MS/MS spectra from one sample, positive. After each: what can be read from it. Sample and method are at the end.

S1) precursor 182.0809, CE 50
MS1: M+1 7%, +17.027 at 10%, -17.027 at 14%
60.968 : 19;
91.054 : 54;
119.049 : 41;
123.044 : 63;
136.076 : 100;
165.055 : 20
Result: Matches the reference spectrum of Tyrosine. Formula C9H11NO3, ion [M+H]+, structure NC(Cc1ccc(O)cc1)C(=O)O. No standard was run, so an isomer is possible. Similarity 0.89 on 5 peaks. Retention 817 s.
Peak assignments: 165.055 C9H9O3+ (loss of NH3); 136.076 C8H10NO+ (loss of CH2O2); 123.044 C7H7O2+ (loss of C2H5NO); 119.049 C8H7O+ (loss of CH5NO2); 91.054 C7H7+ (loss of C2H5NO3)

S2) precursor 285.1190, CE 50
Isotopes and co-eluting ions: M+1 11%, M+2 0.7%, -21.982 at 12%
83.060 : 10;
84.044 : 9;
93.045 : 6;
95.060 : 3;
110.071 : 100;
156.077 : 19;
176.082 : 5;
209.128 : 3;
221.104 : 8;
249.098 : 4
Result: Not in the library, but it fragments like Ser-His (NC(CO)C(=O)NC(Cc1cnc[nH]1)C(=O)O) offset by +42.0106 = +C2H2O. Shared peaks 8, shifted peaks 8. That gives C11H16N4O5 ([M+H]+). The scaffold is a hypothesis. Retention 818 s.
Peak assignments: 249.098 C11H13N4O3+ (loss of 2 H2O); 221.104 C10H13N4O2+ (loss of CH2O2 + H2O); 176.082 C9H10N3O+; 156.077 C6H10N3O2+; 110.071 C5H8N3+; 95.060 C5H7N2+; 93.045 C5H5N2+; 84.044 C4H6NO+; 83.060 C4H7N2+

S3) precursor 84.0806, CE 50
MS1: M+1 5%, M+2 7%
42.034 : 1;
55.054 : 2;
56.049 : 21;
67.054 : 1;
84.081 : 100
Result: The ion is C5H10N+. Retention 818 s.
Peak assignments: 84.081 C5H10N+ precursor; 67.054 C5H7+ (loss of NH3); 56.049 C3H6N+ (loss of C2H4); 55.054 C4H7+ (loss of CH3N); 42.034 C2H4N+ (loss of C3H6)

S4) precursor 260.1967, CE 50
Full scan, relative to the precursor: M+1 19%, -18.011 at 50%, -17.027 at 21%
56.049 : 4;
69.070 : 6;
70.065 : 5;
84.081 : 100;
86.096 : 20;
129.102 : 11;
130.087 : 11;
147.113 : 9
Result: C12H25N3O3, seen as [M+H]+. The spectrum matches H-Lys-Leu-OH, CC(C)CC(NC(=O)C(N)CCCCN)C(=O)O (MSI level 2). Could also be Lysyl-Isoleucine (CCC(C)C(NC(=O)C(N)CCCCN)C(=O)O). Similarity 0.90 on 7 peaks. Retention 818 s.
Peak assignments: 147.113 C6H15N2O2+; 130.087 C6H12NO2+; 129.102 C6H13N2O+; 86.096 C5H12N+; 84.081 C5H10N+; 56.049 C3H6N+

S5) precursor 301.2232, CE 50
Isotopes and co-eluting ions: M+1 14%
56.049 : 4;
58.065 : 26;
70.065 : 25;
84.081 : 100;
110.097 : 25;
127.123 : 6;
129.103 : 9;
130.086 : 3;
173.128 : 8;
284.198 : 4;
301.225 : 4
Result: C14H29N4O3+; most likely C14H28N4O3 as [M+H]+. No structure assigned. Class: Carboxylic acids and derivatives. Retention 818 s.
Peak assignments: 301.225 C14H29N4O3+ precursor; 173.128 C8H17N2O2+; 129.103 C6H13N2O+; 127.123 C7H15N2+; 110.097 C7H12N+; 84.081 C5H10N+; 70.065 C4H8N+; 58.065 C3H8N+

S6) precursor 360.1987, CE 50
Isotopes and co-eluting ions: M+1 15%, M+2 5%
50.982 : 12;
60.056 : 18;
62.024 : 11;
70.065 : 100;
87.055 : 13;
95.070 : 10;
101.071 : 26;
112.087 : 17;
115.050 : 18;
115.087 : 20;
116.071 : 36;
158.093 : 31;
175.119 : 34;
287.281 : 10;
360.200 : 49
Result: C13H26N7O5+; most likely C13H25N7O5 as [M+H]+. No structure assigned. Class: Polypeptides. Retention 818 s.
Peak assignments: 360.200 C13H26N7O5+ precursor; 175.119 C6H15N4O2+; 158.093 C6H12N3O2+; 116.071 C5H10NO2+; 115.087 C5H11N2O+; 115.050 C4H7N2O2+; 112.087 C5H10N3+; 101.071 C4H9N2O+; 87.055 C3H7N2O+; 70.065 C4H8N+; 62.024 CH4NO2+

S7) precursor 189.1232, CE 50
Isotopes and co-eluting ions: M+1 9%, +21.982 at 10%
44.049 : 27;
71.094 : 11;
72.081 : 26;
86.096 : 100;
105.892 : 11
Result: The ion is C8H17N2O3+. Class: Carboxylic acids and derivatives. Possibly formed in the source. Retention 819 s.
Peak assignments: 86.096 C5H12N+; 72.081 C4H10N+; 44.049 C2H6N+

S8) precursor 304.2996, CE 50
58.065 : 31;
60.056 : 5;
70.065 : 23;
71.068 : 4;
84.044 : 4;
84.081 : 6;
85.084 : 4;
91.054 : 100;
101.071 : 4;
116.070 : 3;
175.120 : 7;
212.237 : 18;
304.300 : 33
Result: Benzododecinium, CCCCCCCCCCCC[N+](C)(C)Cc1ccccc1 or a close isomer (C21H38N, [M]+). Retention 819 s.
Peak assignments: 304.300 C21H38N+ precursor; 212.237 C14H30N+ (loss of C7H8); 91.054 C7H7+; 84.081 C5H10N+; 70.065 C4H8N+; 58.065 C3H8N+
Ranked candidates for C21H38N [M]+: Benzododecinium, CCCCCCCCCCCC[N+](C)(C)Cc1ccccc1: 0.93; something else: 0.07

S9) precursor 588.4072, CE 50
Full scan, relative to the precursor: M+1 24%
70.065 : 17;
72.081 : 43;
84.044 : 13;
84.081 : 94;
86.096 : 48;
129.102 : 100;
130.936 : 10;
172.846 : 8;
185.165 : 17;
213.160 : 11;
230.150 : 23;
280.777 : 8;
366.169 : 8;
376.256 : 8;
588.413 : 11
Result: C27H54N7O7+; most likely C27H53N7O7 as [M+H]+. No structure assigned. Class: Polypeptides. Retention 819 s.
Peak assignments: 588.413 C27H54N7O7+ precursor; 230.150 C10H20N3O3+; 213.160 C11H21N2O2+; 185.165 C10H21N2O+; 129.102 C6H13N2O+; 86.096 C5H12N+; 84.081 C5H10N+; 84.044 C4H6NO+; 72.081 C4H10N+; 70.065 C4H8N+
Ranked candidates for C27H53N7O7 [M+H]+: CCC(C)C(NC(=O)C(N)C(C)C)C(=O)NC(C(=O)NC(CCCCN)C(=O)NC(CCCCN)C(=O)O)C(C)O (in silico): 0.15; something else: 0.85

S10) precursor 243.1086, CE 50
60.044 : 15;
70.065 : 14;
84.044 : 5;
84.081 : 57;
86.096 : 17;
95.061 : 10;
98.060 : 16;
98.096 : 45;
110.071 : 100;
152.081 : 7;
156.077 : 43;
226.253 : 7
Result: The ion is C9H15N4O4+. Retention 819 s.
Peak assignments: 156.077 C6H10N3O2+ (loss of C3H5NO2); 152.081 C7H10N3O+ (loss of C2H5NO3); 110.071 C5H8N3+; 98.096 C6H12N+; 98.060 C5H8NO+; 95.061 C5H7N2+; 86.096 C5H12N+; 84.081 C5H10N+; 84.044 C4H6NO+; 70.065 C4H8N+; 60.044 C2H6NO+

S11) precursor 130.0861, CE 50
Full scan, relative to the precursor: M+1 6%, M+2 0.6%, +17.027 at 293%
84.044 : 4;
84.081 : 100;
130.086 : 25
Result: The ion is C6H12NO2+. Possibly formed in the source. Retention 820 s.
Peak assignments: 130.086 C6H12NO2+ precursor; 84.081 C5H10N+ (loss of CH2O2); 84.044 C4H6NO+ (loss of C2H6O)

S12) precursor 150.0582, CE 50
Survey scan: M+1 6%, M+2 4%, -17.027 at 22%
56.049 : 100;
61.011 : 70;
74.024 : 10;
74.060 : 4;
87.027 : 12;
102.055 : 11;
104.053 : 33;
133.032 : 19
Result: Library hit: Methionine; C5H11NO2S; [M+H]+; CSCCC(N)C(=O)O. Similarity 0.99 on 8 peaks. Retention 820 s.
Peak assignments: 133.032 C5H9O2S+ (loss of NH3); 104.053 C4H10NS+ (loss of CH2O2); 102.055 C4H8NO2+ (loss of CH4S); 87.027 C4H7S+ (loss of CH5NO2); 74.060 C3H8NO+ (loss of C2H4OS); 74.024 C2H4NO2+ (loss of C3H8S); 61.011 C2H5S+ (loss of C3H7NO2); 56.049 C3H6N+ (loss of C2H6O2S)

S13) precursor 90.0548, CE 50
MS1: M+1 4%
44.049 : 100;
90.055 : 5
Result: The ion is C3H8NO2+. Retention 820 s.
Peak assignments: 90.055 C3H8NO2+ precursor; 44.049 C2H6N+ (loss of CH2O2)
Ranked candidates for C3H7NO2 [M+H]+: Alanine, CC(N)C(=O)O: 0.05; Sarcosine, CNCC(=O)O: 0.05; beta-Alanine, NCCC(=O)O: 0.04; something else: 0.86

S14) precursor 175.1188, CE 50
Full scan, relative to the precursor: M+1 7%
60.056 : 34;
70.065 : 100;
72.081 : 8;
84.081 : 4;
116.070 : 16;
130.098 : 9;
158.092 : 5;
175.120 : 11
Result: Putatively Arginine (C6H14N4O2, [M+H]+): C(=O)(O)C(N)CCCNC(=N)N A positional isomer or stereoisomer could give the same spectrum. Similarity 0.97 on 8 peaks. Retention 820 s.
Peak assignments: 175.120 C6H15N4O2+ precursor; 158.092 C6H12N3O2+ (loss of NH3); 130.098 C5H12N3O+ (loss of CH3NO); 116.070 C5H10NO2+ (*CCCC(N)C(=O)O); 72.081 C4H10N+; 70.065 C4H8N+

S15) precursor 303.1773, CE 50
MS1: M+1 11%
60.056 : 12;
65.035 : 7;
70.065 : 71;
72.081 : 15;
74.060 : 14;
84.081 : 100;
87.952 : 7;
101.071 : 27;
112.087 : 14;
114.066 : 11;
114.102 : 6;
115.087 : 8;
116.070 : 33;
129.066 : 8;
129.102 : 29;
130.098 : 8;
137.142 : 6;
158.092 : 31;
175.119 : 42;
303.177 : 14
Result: The ion is C11H23N6O4+. Retention 820 s.
Peak assignments: 303.177 C11H23N6O4+ precursor; 175.119 C6H15N4O2+; 158.092 C6H12N3O2+; 130.098 C5H12N3O+; 129.102 C6H13N2O+; 129.066 C5H9N2O2+; 116.070 C5H10NO2+; 115.087 C5H11N2O+; 114.102 C5H12N3+; 114.066 C4H8N3O+; 112.087 C5H10N3+; 101.071 C4H9N2O+; 84.081 C5H10N+; 74.060 C3H8NO+; 72.081 C4H10N+; 70.065 C4H8N+

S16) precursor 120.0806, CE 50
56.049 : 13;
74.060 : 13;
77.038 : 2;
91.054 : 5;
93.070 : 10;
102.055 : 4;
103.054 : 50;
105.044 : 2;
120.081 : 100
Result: The ion is C8H10N+. Possibly formed in the source. Retention 820 s.
Peak assignments: 120.081 C8H10N+ precursor; 103.054 C8H7+ (loss of NH3); 93.070 C7H9+ (loss of HCN); 91.054 C7H7+ (loss of CH3N); 77.038 C6H5+ (loss of C2H5N); 56.049 C3H6N+ (loss of C5H4)

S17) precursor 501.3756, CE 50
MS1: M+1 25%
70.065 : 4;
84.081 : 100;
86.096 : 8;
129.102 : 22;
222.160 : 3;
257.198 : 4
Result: The ion is C24H49N6O5+. Retention 820 s.
Peak assignments: 129.102 C6H13N2O+; 86.096 C5H12N+; 84.081 C5H10N+; 70.065 C4H8N+

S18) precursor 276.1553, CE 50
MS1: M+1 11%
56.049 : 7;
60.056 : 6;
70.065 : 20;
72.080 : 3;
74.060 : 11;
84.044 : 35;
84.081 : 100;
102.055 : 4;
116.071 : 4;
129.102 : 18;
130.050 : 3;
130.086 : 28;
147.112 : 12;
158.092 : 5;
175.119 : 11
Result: C11H22N3O5+; most likely C11H21N3O5 as [M+H]+. No structure assigned. Retention 820 s.
Peak assignments: 158.092 C6H12N3O2+; 147.112 C6H15N2O2+; 130.086 C6H12NO2+; 129.102 C6H13N2O+; 116.071 C5H10NO2+; 102.055 C4H8NO2+; 84.081 C5H10N+; 84.044 C4H6NO+; 74.060 C3H8NO+; 70.065 C4H8N+; 56.049 C3H6N+
Ranked candidates for C11H21N3O5 [M+H]+: H-Glu-Lys-OH, NCCCCC(NC(=O)C(N)CCC(=O)O)C(=O)O: 0.44; gamma-Glutamyllysine, NCCCCC(NC(=O)CCC(N)C(=O)O)C(=O)O: 0.20; lysylglutamic acid, NCCCCC(N)C(=O)NC(CCC(=O)O)C(=O)O: 0.11; something else: 0.25

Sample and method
Sample origin: Escherichia coli
Acquired on: Thermo Orbitrap Exploris 240
Strain: clinical isolate
Time: 4 h
Treatment: untreated growth control
Material: culture supernatant
Title: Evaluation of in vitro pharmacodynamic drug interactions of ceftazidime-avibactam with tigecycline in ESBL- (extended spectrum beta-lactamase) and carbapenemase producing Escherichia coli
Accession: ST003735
